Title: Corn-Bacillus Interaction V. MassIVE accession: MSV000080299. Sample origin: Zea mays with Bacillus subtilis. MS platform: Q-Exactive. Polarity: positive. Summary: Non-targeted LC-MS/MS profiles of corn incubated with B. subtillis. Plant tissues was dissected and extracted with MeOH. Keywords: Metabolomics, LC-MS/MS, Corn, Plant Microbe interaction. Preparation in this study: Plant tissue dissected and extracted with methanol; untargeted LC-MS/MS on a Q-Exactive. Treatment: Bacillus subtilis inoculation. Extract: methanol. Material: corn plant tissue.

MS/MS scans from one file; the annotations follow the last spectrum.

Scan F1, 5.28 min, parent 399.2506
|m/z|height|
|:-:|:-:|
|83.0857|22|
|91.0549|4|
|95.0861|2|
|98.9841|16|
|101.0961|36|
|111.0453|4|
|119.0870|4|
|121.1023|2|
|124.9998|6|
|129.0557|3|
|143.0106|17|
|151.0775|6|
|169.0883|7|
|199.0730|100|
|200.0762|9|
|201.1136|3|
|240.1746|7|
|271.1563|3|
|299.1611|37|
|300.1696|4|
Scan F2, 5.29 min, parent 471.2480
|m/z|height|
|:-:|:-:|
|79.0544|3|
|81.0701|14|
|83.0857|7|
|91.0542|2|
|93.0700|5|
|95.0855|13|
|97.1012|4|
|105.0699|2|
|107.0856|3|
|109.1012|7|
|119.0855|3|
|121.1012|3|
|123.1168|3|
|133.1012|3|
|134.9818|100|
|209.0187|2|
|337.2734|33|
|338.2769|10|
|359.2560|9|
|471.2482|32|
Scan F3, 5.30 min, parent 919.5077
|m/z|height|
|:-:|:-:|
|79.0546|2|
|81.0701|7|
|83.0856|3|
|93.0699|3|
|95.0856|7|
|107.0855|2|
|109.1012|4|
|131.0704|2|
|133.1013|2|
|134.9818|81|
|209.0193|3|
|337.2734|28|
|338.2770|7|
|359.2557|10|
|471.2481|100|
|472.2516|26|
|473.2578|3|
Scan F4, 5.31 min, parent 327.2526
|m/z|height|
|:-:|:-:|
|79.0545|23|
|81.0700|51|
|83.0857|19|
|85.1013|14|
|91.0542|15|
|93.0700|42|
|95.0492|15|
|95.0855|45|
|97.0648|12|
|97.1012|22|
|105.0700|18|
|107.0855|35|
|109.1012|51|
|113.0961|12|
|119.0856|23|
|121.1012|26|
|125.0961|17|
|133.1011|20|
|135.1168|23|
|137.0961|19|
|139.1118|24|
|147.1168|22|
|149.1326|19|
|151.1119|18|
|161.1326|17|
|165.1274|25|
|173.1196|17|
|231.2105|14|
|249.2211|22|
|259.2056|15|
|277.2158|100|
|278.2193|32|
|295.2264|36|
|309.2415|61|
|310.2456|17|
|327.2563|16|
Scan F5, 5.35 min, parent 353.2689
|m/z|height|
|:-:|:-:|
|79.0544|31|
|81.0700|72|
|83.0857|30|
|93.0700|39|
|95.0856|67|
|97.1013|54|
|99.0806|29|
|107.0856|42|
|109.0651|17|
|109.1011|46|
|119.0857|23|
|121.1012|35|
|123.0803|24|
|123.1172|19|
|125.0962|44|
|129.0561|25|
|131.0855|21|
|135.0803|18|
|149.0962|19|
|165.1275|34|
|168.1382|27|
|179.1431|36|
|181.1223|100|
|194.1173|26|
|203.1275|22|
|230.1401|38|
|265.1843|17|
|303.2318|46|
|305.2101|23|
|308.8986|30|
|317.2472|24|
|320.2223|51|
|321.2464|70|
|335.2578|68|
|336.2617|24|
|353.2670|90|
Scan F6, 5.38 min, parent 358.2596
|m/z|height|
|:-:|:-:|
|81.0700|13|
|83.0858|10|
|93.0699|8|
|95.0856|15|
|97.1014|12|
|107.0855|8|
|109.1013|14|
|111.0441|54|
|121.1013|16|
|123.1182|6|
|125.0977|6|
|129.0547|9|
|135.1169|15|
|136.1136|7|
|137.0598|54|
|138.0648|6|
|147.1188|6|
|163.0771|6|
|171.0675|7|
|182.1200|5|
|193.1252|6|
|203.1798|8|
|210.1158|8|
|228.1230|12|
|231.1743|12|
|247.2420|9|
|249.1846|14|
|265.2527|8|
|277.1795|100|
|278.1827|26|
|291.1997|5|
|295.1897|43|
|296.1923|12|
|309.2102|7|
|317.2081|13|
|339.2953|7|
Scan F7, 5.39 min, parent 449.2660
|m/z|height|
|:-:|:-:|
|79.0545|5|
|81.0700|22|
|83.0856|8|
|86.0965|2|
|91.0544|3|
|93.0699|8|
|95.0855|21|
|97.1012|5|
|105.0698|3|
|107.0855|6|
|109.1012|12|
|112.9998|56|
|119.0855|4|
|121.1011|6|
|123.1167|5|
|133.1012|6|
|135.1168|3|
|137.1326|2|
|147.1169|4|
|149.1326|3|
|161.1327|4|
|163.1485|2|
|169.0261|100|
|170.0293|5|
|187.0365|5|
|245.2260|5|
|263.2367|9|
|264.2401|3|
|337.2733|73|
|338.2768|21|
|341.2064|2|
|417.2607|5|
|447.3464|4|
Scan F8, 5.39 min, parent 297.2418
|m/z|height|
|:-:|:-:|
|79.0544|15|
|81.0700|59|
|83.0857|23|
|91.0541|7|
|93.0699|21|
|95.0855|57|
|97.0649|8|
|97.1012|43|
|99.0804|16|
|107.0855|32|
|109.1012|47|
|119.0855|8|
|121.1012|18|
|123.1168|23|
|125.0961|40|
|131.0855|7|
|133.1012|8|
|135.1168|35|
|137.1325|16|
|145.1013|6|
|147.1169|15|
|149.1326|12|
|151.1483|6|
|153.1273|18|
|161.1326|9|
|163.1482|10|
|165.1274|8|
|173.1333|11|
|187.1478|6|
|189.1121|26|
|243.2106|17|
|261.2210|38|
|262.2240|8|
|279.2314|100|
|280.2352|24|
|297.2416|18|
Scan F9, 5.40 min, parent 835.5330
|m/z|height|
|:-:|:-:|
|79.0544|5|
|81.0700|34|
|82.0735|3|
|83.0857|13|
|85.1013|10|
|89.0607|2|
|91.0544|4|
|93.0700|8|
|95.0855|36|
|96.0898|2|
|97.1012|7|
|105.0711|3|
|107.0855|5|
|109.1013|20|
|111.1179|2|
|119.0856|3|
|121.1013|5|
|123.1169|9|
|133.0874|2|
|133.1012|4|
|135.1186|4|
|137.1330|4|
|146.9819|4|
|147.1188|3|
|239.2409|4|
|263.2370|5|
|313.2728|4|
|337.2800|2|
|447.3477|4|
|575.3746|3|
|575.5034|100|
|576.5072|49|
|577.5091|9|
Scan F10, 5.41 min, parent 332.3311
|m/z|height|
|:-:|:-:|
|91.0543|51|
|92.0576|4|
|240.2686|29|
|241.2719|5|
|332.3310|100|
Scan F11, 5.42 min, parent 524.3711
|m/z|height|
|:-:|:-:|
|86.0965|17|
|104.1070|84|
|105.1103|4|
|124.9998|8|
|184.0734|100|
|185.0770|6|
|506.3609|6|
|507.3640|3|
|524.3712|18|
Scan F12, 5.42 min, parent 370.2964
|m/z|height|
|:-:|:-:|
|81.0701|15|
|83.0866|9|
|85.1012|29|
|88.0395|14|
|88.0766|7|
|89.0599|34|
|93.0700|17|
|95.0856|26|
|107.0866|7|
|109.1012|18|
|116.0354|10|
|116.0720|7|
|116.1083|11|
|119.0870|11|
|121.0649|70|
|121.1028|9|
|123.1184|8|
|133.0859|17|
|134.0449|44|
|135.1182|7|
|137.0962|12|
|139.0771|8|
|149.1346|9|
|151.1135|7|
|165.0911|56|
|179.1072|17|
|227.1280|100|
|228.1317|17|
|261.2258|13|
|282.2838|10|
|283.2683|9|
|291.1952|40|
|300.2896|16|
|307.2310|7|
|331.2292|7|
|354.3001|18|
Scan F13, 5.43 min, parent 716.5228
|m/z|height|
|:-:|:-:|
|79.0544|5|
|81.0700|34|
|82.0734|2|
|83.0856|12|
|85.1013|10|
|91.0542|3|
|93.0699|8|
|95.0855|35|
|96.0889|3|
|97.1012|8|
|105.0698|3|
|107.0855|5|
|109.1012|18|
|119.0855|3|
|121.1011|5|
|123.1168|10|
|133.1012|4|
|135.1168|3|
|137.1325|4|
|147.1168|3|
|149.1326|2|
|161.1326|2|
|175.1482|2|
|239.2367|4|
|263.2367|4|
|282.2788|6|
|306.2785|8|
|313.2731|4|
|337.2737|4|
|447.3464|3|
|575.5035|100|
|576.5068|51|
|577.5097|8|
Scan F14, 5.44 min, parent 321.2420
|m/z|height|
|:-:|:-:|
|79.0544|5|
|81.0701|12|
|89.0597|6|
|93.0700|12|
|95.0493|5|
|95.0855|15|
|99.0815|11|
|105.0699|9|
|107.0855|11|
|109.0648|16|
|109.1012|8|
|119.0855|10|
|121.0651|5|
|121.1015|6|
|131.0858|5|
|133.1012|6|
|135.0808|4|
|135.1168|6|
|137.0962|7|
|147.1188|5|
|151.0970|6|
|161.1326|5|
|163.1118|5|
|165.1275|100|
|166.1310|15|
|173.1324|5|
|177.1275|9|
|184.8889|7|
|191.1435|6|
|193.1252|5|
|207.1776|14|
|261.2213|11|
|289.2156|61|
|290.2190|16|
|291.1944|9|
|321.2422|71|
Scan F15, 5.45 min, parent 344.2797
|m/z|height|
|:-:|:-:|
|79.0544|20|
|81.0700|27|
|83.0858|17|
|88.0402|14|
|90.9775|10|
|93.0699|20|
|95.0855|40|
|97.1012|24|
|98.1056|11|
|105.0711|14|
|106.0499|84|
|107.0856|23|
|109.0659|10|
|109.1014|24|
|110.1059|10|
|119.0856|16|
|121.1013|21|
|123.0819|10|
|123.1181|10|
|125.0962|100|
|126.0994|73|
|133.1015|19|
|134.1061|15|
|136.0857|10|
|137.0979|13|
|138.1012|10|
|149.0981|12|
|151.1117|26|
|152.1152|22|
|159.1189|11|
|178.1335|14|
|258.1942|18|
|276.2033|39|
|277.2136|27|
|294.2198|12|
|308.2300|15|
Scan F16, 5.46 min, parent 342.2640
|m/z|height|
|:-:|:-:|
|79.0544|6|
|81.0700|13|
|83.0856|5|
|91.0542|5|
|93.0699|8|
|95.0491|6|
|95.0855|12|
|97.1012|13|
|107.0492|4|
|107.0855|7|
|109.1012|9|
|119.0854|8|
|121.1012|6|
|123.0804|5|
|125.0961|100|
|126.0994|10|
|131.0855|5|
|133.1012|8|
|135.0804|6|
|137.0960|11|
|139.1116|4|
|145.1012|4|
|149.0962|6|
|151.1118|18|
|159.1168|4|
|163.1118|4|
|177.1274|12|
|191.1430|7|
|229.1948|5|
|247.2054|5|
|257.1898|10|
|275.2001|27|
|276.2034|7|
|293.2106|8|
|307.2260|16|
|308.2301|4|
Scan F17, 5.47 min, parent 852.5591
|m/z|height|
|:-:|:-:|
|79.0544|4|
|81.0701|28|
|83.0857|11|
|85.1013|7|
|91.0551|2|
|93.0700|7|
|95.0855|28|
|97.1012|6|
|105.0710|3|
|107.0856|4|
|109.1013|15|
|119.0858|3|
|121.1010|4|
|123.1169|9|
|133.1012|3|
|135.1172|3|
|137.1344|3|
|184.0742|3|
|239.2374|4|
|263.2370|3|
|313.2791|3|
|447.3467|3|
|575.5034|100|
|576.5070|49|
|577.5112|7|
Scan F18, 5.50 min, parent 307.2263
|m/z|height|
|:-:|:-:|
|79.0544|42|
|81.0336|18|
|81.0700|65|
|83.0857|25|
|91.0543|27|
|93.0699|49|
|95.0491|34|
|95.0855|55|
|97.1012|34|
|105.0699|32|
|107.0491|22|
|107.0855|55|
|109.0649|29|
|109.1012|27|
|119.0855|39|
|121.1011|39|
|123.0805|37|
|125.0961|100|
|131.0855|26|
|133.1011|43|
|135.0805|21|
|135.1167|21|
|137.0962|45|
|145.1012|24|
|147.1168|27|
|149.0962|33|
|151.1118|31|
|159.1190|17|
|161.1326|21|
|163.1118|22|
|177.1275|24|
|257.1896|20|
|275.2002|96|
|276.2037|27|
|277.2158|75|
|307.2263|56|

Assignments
F1 (399.2506): Tentative: Tri(butoxyethyl)phosphate (C18H39O7P, [M+H]+), CCCCOCCOP(=O)(OCCOCCCC)OCCOCCCC, or a close isomer. Compound class: Organic phosphoric acids and derivatives.
Annotated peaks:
  83.0857: C6H11+
  98.9841: H4O4P+
  101.0961: C6H13O+
  124.9998: C2H6O4P+
  143.0106: C2H8O5P+
  199.0730: C6H16O5P+
  299.1611: C12H28O6P+ loss of C6H12O
F2 (471.2480): Ion C22H41NaO7P+, likely [M+Na]+ of C22H41O7P; structure open. Class: Glycerophospholipids.
Annotated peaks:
  81.0701: C6H9+
  83.0857: C6H11+
  93.0700: C7H9+
  95.0855: C7H11+
  109.1012: C8H13+
  134.9818: CH5NaO4P+
  359.2560: C21H36NaO3+ loss of CH5O4P
  471.2482: C22H41NaO7P+ precursor
Possible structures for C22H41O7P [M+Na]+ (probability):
  0.43 CCCCCC=CCC=CCCCCCCCC(=O)OCC(O)COP(=O)(O)OC
  0.06 CCCCCC=CCC=CCCCCCCCC(=O)OC(CO)COP(=O)(O)OC (in silico)
  0.51 not listed
F3 (919.5077): Composition C44H82NaO14P2+; not identified further.
Annotated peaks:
  81.0701: C6H9+
  95.0856: C7H11+
  109.1012: C8H13+
  134.9818: CH5NaO4P+
  359.2557: C21H36NaO3+
F4 (327.2526): Ion C19H35O4+, likely [M+H]+ of C19H34O4; structure open. Estimated probability 0.91.
Annotated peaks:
  79.0545: C6H7+
  81.0700: C6H9+
  83.0857: C6H11+
  85.1013: C6H13+
  91.0542: C7H7+
  93.0700: C7H9+
  95.0492: C6H7O+
  95.0855: C7H11+
  97.0648: C6H9O+
  97.1012: C7H13+
  105.0700: C8H9+
  107.0855: C8H11+
  109.1012: C8H13+
  113.0961: C7H13O+
  119.0856: C9H11+
  121.1012: C9H13+
  125.0961: C8H13O+
  133.1011: C10H13+ loss of C9H22O4
  135.1168: C10H15+ loss of C9H20O4
  137.0961: C9H13O+ loss of C10H22O3
  139.1118: C9H15O+ loss of C10H20O3
  147.1168: C11H15+ loss of C8H20O4
  149.1326: C11H17+ loss of C8H18O4
  151.1119: C10H15O+ loss of C9H20O3
  161.1326: C12H17+ loss of C7H18O4
  165.1274: C11H17O+ loss of C8H18O3
  231.2105: C17H27+ loss of C2H8O4
  249.2211: C17H29O+ loss of C2H6O3
  259.2056: C18H27O+ loss of CH8O3
  277.2158: C18H29O2+ loss of CH6O2
  295.2264: C18H31O3+ loss of CH4O
  309.2415: C19H33O3+ loss of H2O
  327.2563: C19H35O4+ precursor
F5 (353.2689): Ion C21H37O4+, likely [M+H]+ of C21H36O4; structure open.
Annotated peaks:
  79.0544: C6H7+
  81.0700: C6H9+
  83.0857: C6H11+
  93.0700: C7H9+
  95.0856: C7H11+
  97.1013: C7H13+
  99.0806: C6H11O+
  107.0856: C8H11+
  109.0651: C7H9O+
  109.1011: C8H13+
  119.0857: C9H11+
  121.1012: C9H13+
  123.0803: C8H11O+
  123.1172: C9H15+
  125.0962: C8H13O+
  131.0855: C10H11+
  135.0803: C9H11O+
  149.0962: C10H13O+
  165.1275: C11H17O+ loss of C10H20O3
  179.1431: C12H19O+ loss of C9H18O3
  181.1223: C11H17O2+ loss of C10H20O2
  203.1275: C10H19O4+ loss of C11H18
  303.2318: C20H31O2+ loss of CH6O2
  305.2101: C19H29O3+ loss of C2H8O
  317.2472: C21H33O2+ loss of 2 H2O
  335.2578: C21H35O3+ loss of H2O
  353.2670: C21H37O4+ precursor
F6 (358.2596): Ion C19H36NO5+, likely [M+NH4]+ of C19H32O5; structure open.
Annotated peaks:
  81.0700: C6H9+
  83.0858: C6H11+
  93.0699: C7H9+
  95.0856: C7H11+
  97.1014: C7H13+
  107.0855: C8H11+
  109.1013: C8H13+
  111.0441: C6H7O2+
  121.1013: C9H13+
  129.0547: C6H9O3+
  135.1169: C10H15+
  137.0598: C8H9O2+
  228.1230: C11H18NO4+ loss of C8H18O
  231.1743: C16H23O+ loss of C3H13NO4
  247.2420: C18H31+ loss of CH5NO5
  249.1846: C16H25O2+ loss of C3H11NO3
  265.2527: C18H33O+ loss of CH3NO4
  277.1795: C17H25O3+ loss of C2H11NO2
  295.1897: C17H27O4+ loss of C2H9NO
Possible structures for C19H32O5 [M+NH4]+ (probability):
  0.25 COC(=O)CCCCCCCCCCC1(OC)OC(=O)C(C)=C1C
  0.75 not listed
F7 (449.2660): Ion C22H42O7P+, likely [M+H]+ of C22H41O7P; structure open. Class: Glycerophospholipids.
Annotated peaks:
  79.0545: C6H7+
  81.0700: C6H9+
  83.0856: C6H11+
  93.0699: C7H9+
  95.0855: C7H11+
  97.1012: C7H13+
  107.0855: C8H11+
  109.1012: C8H13+
  112.9998: CH6O4P+
  119.0855: C9H11+
  121.1011: C9H13+
  123.1167: C9H15+
  133.1012: C10H13+
  147.1169: C11H15+
  169.0261: C4H10O5P+
  187.0365: C4H12O6P+
  245.2260: C18H29+
  263.2367: C18H31O+ loss of C4H11O6P
  337.2733: C21H37O3+ loss of CH5O4P
Possible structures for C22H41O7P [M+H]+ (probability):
  0.44 CCCCCC=CCC=CCCCCCCCC(=O)OCC(O)COP(=O)(O)OC
  0.05 CCCCCC=CCC=CCCCCCCCC(=O)OC(CO)COP(=O)(O)OC (in silico)
  0.51 not listed
F8 (297.2418): Composition C18H33O3+; not identified further.
Annotated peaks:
  79.0544: C6H7+
  81.0700: C6H9+
  83.0857: C6H11+
  91.0541: C7H7+
  93.0699: C7H9+
  95.0855: C7H11+
  97.0649: C6H9O+
  97.1012: C7H13+
  99.0804: C6H11O+ loss of C12H22O2
  107.0855: C8H11+ loss of C10H22O3
  109.1012: C8H13+ loss of C10H20O3
  119.0855: C9H11+ loss of C9H22O3
  121.1012: C9H13+ loss of C9H20O3
  123.1168: C9H15+ loss of C9H18O3
  125.0961: C8H13O+ loss of C10H20O2
  131.0855: C10H11+ loss of C8H22O3
  133.1012: C10H13+ loss of C8H20O3
  135.1168: C10H15+ loss of C8H18O3
  137.1325: C10H17+ loss of C8H16O3
  145.1013: C11H13+ loss of C7H20O3
  147.1169: C11H15+ loss of C7H18O3
  149.1326: C11H17+ loss of C7H16O3
  151.1483: C11H19+ loss of C7H14O3
  153.1273: C10H17O+ loss of C8H16O2
  161.1326: C12H17+ loss of C6H16O3
  163.1482: C12H19+ loss of C6H14O3
  165.1274: C11H17O+ loss of C7H16O2
  243.2106: C18H27+ loss of 3 H2O
  261.2210: C18H29O+ loss of 2 H2O
  279.2314: C18H31O2+ loss of H2O
  297.2416: C18H33O3+ precursor
F9 (835.5330): Ion C43H80O13P+, likely [M+H]+ of C43H79O13P; structure open. Class: Glycerophospholipids. Estimated probability 0.97.
Annotated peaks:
  79.0544: C6H7+
  81.0700: C6H9+
  83.0857: C6H11+
  85.1013: C6H13+
  91.0544: C7H7+
  93.0700: C7H9+
  95.0855: C7H11+
  97.1012: C7H13+
  107.0855: C8H11+
  109.1013: C8H13+
  121.1013: C9H13+
  123.1169: C9H15+
  137.1330: C10H17+
  263.2370: C18H31O+
  313.2728: C19H37O3+
  575.5034: C37H67O4+
F10 (332.3311): Benzyl-dimethyl-tetradecylammonium, CCCCCCCCCCCCCC[N+](C)(C)Cc1ccccc1 or a close isomer (C23H42N, [M]+). Class: Benzene and substituted derivatives. Estimated probability 0.94.
Annotated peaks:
  91.0543: C7H7+
  240.2686: C16H34N+ loss of C7H8
  332.3310: C23H42N+ precursor
Possible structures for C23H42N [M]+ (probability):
  0.94 Benzyl-dimethyl-tetradecylammonium, CCCCCCCCCCCCCC[N+](C)(C)Cc1ccccc1
  0.06 not listed
F11 (524.3711): lysophosphatidylcholine; LPC 18:0; C26H54NO7P; [M+H]+.
Annotated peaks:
  86.0965: C5H12N+
  104.1070: C5H14NO+
  124.9998: C2H6O4P+
  184.0734: C5H15NO4P+
  506.3609: C26H53NO6P+ loss of H2O
  524.3712: C26H55NO7P+ precursor
F12 (370.2964): Composition C21H40NO4+; not identified further.
Annotated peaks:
  81.0701: C6H9+
  85.1012: C6H13+
  88.0395: C3H6NO2+
  88.0766: C4H10NO+
  93.0700: C7H9+
  95.0856: C7H11+
  109.1012: C8H13+
  121.0649: C8H9O+
  134.0449: C4H8NO4+
  137.0962: C9H13O+
  165.0911: C10H13O2+
  179.1072: C11H15O2+ loss of C10H25NO2
  227.1280: C12H19O4+ loss of C9H21N
  300.2896: C18H38NO2+ loss of C3H2O2
F13 (716.5228): Fragments are those of a phosphatidylethanolamine. Mass fits PE 34:2, C39H74NO8P, as [M+H]+.
Annotated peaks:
  79.0544: C6H7+
  81.0700: C6H9+
  83.0856: C6H11+
  85.1013: C6H13+
  93.0699: C7H9+
  95.0855: C7H11+
  97.1012: C7H13+
  107.0855: C8H11+
  109.1012: C8H13+
  121.1011: C9H13+
  123.1168: C9H15+
  137.1325: C10H17+
  239.2367: C16H31O+
  263.2367: C18H31O+
  282.2788: C18H36NO+
  306.2785: C20H36NO+
  575.5035: C37H67O4+ loss of C2H8NO4P
F14 (321.2420): Composition C20H33O3+; not identified further. Estimated probability 0.92.
Annotated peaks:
  79.0544: C6H7+
  81.0701: C6H9+
  93.0700: C7H9+
  95.0493: C6H7O+
  95.0855: C7H11+
  105.0699: C8H9+
  107.0855: C8H11+
  109.0648: C7H9O+
  109.1012: C8H13+
  119.0855: C9H11+
  121.0651: C8H9O+
  121.1015: C9H13+
  131.0858: C10H11+ loss of C10H22O3
  133.1012: C10H13+ loss of C10H20O3
  135.0808: C9H11O+ loss of C11H22O2
  135.1168: C10H15+ loss of C10H18O3
  137.0962: C9H13O+ loss of C11H20O2
  161.1326: C12H17+ loss of C8H16O3
  163.1118: C11H15O+ loss of C9H18O2
  165.1275: C11H17O+ loss of C9H16O2
  173.1324: C13H17+ loss of C7H16O3
  177.1275: C12H17O+ loss of C8H16O2
  191.1435: C13H19O+ loss of C7H14O2
  261.2213: C18H29O+ loss of C2H4O2
  289.2156: C19H29O2+ loss of CH4O
  291.1944: C18H27O3+ loss of C2H6
  321.2422: C20H33O3+ precursor
Possible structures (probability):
  0.27 methyl (E)-9-(3-methyl-5-pentylfuran-2-yl)non-8-enoate, CCCCCc1cc(C)c(C=CCCCCCCC(=O)OC)o1 as [M+H]+
  0.06 methyl 9-hydroxy-9-(3-methyl-5-pentylfuran-2-yl)nonanoate, CCCCCc1cc(C)c(C(O)CCCCCCCC(=O)OC)o1 as [M+H-H2O]+
  0.67 not listed
F15 (344.2797): Composition C19H38NO4+; not identified further. Estimated probability 1.00.
Annotated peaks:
  79.0544: C6H7+
  81.0700: C6H9+
  83.0858: C6H11+
  88.0402: C3H6NO2+
  93.0699: C7H9+
  95.0855: C7H11+
  97.1012: C7H13+
  106.0499: C3H8NO3+
  107.0856: C8H11+
  109.1014: C8H13+
  119.0856: C9H11+
  121.1013: C9H13+
  125.0962: C8H13O+
  133.1015: C10H13+
  151.1117: C10H15O+ loss of C9H23NO3
  294.2198: C18H30O3+•
F16 (342.2640): Ion C19H36NO4+, likely [M+NH4]+ of C19H32O4; structure open. Class: Fatty Acyls. Estimated probability 0.99.
Annotated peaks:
  79.0544: C6H7+
  81.0700: C6H9+
  83.0856: C6H11+
  91.0542: C7H7+
  93.0699: C7H9+
  95.0491: C6H7O+
  95.0855: C7H11+
  97.1012: C7H13+
  107.0492: C7H7O+
  107.0855: C8H11+
  109.1012: C8H13+
  119.0854: C9H11+
  121.1012: C9H13+
  123.0804: C8H11O+
  125.0961: C8H13O+
  131.0855: C10H11+
  133.1012: C10H13+
  135.0804: C9H11O+
  137.0960: C9H13O+
  139.1116: C9H15O+
  145.1012: C11H13+ loss of C8H23NO4
  149.0962: C10H13O+ loss of C9H23NO3
  151.1118: C10H15O+ loss of C9H21NO3
  159.1168: C12H15+ loss of C7H21NO4
  163.1118: C11H15O+ loss of C8H21NO3
  177.1274: C12H17O+ loss of C7H19NO3
  229.1948: C17H25+ loss of C2H11NO4
  247.2054: C17H27O+ loss of C2H9NO3
  257.1898: C18H25O+ loss of CH11NO3
  275.2001: C18H27O2+ loss of CH9NO2
  293.2106: C18H29O3+ loss of CH7NO
  307.2260: C19H31O3+ loss of H2O + NH3
F17 (852.5591): PI 34:2, C43H79O13P, [M+NH4]+; phosphatidylinositol by its class-specific fragments.
Annotated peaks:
  81.0701: C6H9+
  83.0857: C6H11+
  85.1013: C6H13+
  93.0700: C7H9+
  95.0855: C7H11+
  97.1012: C7H13+
  109.1013: C8H13+
  121.1010: C9H13+
  123.1169: C9H15+
  575.5034: C37H67O4+
F18 (307.2263): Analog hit: FA 18:3;O2 | [M+H-H2O]+ | delta +14.0157 | +CH2. That gives C19H31O3+. The scaffold is a hypothesis. Possibly an in-source product of F16.
Annotated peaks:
  79.0544: C6H7+
  81.0336: C5H5O+
  81.0700: C6H9+
  83.0857: C6H11+
  91.0543: C7H7+
  93.0699: C7H9+
  95.0491: C6H7O+
  95.0855: C7H11+
  97.1012: C7H13+
  105.0699: C8H9+
  107.0491: C7H7O+
  107.0855: C8H11+
  109.0649: C7H9O+ loss of C12H22O2
  109.1012: C8H13+ loss of C11H18O3
  119.0855: C9H11+ loss of C10H20O3
  121.1011: C9H13+ loss of C10H18O3
  123.0805: C8H11O+ loss of C11H20O2
  125.0961: C8H13O+ loss of C11H18O2
  131.0855: C10H11+ loss of C9H20O3
  133.1011: C10H13+ loss of C9H18O3
  135.0805: C9H11O+ loss of C10H20O2
  135.1167: C10H15+ loss of C9H16O3
  137.0962: C9H13O+ loss of C10H18O2
  145.1012: C11H13+ loss of C8H18O3
  147.1168: C11H15+ loss of C8H16O3
  149.0962: C10H13O+ loss of C9H18O2
  151.1118: C10H15O+ loss of C9H16O2
  161.1326: C12H17+ loss of C7H14O3
  163.1118: C11H15O+ loss of C8H16O2
  177.1275: C12H17O+ loss of C7H14O2
  275.2002: C18H27O2+ loss of CH4O
  307.2263: C19H31O3+ precursor
